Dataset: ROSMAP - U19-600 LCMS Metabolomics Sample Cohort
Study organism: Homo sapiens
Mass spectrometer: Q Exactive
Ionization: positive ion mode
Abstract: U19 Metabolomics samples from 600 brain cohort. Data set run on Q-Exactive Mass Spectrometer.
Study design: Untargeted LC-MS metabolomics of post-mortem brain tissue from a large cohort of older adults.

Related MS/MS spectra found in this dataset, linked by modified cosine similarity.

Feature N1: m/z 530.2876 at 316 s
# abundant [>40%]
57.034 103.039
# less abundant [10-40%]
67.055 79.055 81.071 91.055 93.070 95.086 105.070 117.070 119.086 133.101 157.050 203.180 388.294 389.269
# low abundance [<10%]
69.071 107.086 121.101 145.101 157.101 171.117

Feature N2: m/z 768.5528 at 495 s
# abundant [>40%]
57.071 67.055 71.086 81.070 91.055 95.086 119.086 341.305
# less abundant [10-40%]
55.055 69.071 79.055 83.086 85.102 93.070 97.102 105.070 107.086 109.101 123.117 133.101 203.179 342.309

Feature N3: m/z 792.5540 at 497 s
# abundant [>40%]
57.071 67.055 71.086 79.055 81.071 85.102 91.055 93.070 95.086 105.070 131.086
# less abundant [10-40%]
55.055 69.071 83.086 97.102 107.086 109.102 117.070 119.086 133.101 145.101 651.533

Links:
N3 - N2: 24.001 (+C2)
N2 - N1: 238.265 (+C17H34)

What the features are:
N3: Lipid PE 40:6 (C45H78NO8P, [M+H]+); chains and positions are not fixed.
N2: Composition C43H79NO8P+; not identified further.
N1: Composition C26H45NO8P+; not identified further.
